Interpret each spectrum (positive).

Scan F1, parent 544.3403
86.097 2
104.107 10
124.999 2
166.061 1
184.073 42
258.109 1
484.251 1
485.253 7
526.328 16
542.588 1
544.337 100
lysophosphatidylcholine; LPC 20:4; C28H50NO7P; [M+H]+. Elutes at 1.4 min.
Peak assignments: 86.097 C5H12N+; 104.107 C5H14NO+; 124.999 C2H6O4P+; 184.073 C5H15NO4P+; 526.328 C28H49NO6P+ loss of H2O; 544.337 C28H51NO7P+ (precursor)

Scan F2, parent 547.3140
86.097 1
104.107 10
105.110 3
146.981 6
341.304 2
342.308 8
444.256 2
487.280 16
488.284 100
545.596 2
No annotation. Elutes at 2.4 min.

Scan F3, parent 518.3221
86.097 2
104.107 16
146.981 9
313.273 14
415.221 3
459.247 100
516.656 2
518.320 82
C24H50NO7P, seen as [M+Na]+: LPC 16:0. The spectrum gives chain length, not branching or attachment site. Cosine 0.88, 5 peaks. Elutes at 1.6 min.
Peak assignments: 86.097 C5H12N+; 104.107 C5H14NO+; 146.981 C2H5NaO4P+; 313.273 C19H37O3+; 459.247 C21H41NaO7P+ loss of C3H9N; 518.320 C24H50NNaO7P+ (precursor)

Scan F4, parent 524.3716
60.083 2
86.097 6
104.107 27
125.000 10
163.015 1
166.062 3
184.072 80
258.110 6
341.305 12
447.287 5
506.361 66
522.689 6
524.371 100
LPC 18:0, C26H54NO7P, [M+H]+; lysophosphatidylcholine by its class-specific fragments. Elutes at 2.5 min.
Peak assignments: 86.097 C5H12N+; 104.107 C5H14NO+; 125.000 C2H6O4P+; 166.062 C5H13NO3P+; 184.072 C5H15NO4P+; 341.305 C21H41O3+; 447.287 C23H44O6P+ loss of C3H11NO; 506.361 C26H53NO6P+ loss of H2O; 524.371 C26H55NO7P+ (precursor)

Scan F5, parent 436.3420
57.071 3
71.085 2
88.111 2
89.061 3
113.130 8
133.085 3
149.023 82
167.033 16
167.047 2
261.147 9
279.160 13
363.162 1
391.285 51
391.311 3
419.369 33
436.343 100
Likely formula C26H42O4 ([M+NH4]+, ion C26H46NO4+). Elutes at 3.7 min.
Peak assignments: 149.023 C8H5O3+; 167.033 C8H7O4+; 279.160 C16H23O4+; 391.285 C24H39O4+ loss of C2H7N; 436.343 C26H46NO4+ (precursor)

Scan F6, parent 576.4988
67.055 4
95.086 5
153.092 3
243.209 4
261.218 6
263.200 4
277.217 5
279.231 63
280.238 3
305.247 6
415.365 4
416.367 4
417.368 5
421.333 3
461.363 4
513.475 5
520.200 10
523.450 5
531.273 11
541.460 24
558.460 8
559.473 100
Likely formula C36H62O4 ([M+NH4]+, ion C36H66NO4+). Elutes at 3.7 min.
Peak assignments: 67.055 C5H7+; 95.086 C7H11+; 263.200 C17H27O2+; 277.217 C18H29O2+; 279.231 C18H31O2+; 305.247 C20H33O2+; 523.450 C36H59O2+ loss of 2 H2O + NH3; 541.460 C36H61O3+ loss of H2O + NH3; 559.473 C36H63O4+ loss of NH3

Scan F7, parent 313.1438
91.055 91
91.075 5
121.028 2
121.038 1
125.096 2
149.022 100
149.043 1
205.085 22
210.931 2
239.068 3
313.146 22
[M+H]+ of C19H20O4: Benzyl butyl phthalate, CCCCOC(=O)c1ccccc1C(=O)OCc1ccccc1, or an isomer much like it. Elutes at 3.5 min.
Peak assignments: 91.055 C7H7+; 91.075 C4H11O2+; 149.022 C8H5O3+; 205.085 C12H13O3+; 313.146 C19H21O4+ (precursor)
Possible structures for C19H20O4 [M+H]+ (probability): Benzyl butyl phthalate, CCCCOC(=O)c1ccccc1C(=O)OCc1ccccc1: 42%; not listed: 58%

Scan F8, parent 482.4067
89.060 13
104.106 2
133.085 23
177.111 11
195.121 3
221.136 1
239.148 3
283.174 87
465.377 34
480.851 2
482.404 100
Likely formula C25H52O7 ([M+NH4]+, ion C25H56NO7+). Class: Organooxygen compounds. Elutes at 2.2 min.
Peak assignments: 283.174 C12H27O7+; 465.377 C25H53O7+ loss of NH3; 482.404 C25H56NO7+ (precursor)
Possible structures for C25H52O7 [M+NH4]+ (probability): CCCCCCCCCCCCCOCCOCCOCCOCCOCCOCCO: 22%; CCCCCCCCCCCC(C)OCCOCCOCCOCCOCCOCCO (in silico): 10%; not listed: 68%

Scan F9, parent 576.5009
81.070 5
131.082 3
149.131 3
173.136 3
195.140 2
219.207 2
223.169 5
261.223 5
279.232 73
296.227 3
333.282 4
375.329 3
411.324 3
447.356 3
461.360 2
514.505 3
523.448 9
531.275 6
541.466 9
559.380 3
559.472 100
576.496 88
Likely formula C36H62O4 ([M+NH4]+, ion C36H66NO4+). Elutes at 4.2 min.
Peak assignments: 81.070 C6H9+; 223.169 C14H23O2+; 261.223 C18H29O+; 279.232 C18H31O2+; 523.448 C36H59O2+ loss of 2 H2O + NH3; 559.472 C36H63O4+ loss of NH3; 576.496 C36H66NO4+ (precursor)

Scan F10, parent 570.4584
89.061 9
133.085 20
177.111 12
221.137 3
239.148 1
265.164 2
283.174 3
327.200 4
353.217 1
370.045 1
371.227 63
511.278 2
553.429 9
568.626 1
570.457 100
Likely formula C29H60O9 ([M+NH4]+, ion C29H64NO9+). Elutes at 1.9 min.
Peak assignments: 89.061 C4H9O2+; 133.085 C6H13O3+; 177.111 C8H17O4+; 221.137 C10H21O5+; 283.174 C12H27O7+; 327.200 C14H31O8+; 371.227 C16H35O9+; 553.429 C29H61O9+ loss of NH3; 570.457 C29H64NO9+ (precursor)
Possible structures for C29H60O9 [M+NH4]+ (probability): CCCCCCCCCCCC(C)OCCOCCOCCOCCOCCOCCOCCOCCO: 23%; CCCCCCCCCCCCCOCCOCCOCCOCCOCCOCCOCCOCCO: 6%; CCCCCCC(CCCCCC)OCCOCCOCCOCCOCCOCCOCCOCCO (in silico): 3%; not listed: 68%

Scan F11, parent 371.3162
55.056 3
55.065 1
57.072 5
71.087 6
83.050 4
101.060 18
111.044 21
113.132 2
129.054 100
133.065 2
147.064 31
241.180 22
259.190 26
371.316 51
Ion formula C22H43O4+; adduct and structure open. Elutes at 4.2 min.
Peak assignments: 83.050 C5H7O+; 101.060 C5H9O2+; 111.044 C6H7O2+; 129.054 C6H9O3+; 147.064 C6H11O4+; 241.180 C14H25O3+; 259.190 C14H27O4+; 371.316 C22H43O4+ (precursor)

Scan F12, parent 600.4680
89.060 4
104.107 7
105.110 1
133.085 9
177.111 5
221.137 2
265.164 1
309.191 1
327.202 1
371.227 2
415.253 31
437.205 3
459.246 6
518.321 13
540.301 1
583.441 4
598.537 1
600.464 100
Ion formula C30H66NO10+; adduct and structure open. Elutes at 1.6 min.
Peak assignments: 89.060 C4H9O2+; 133.085 C6H13O3+; 177.111 C8H17O4+; 221.137 C10H21O5+; 371.227 C16H35O9+; 415.253 C18H39O10+; 583.441 C30H63O10+ loss of NH3; 600.464 C30H66NO10+ (precursor)

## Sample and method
Preparation in this study: Serum lipid extraction.
Run type: pooled QC
Method: LC-QTOF positive mode
Project: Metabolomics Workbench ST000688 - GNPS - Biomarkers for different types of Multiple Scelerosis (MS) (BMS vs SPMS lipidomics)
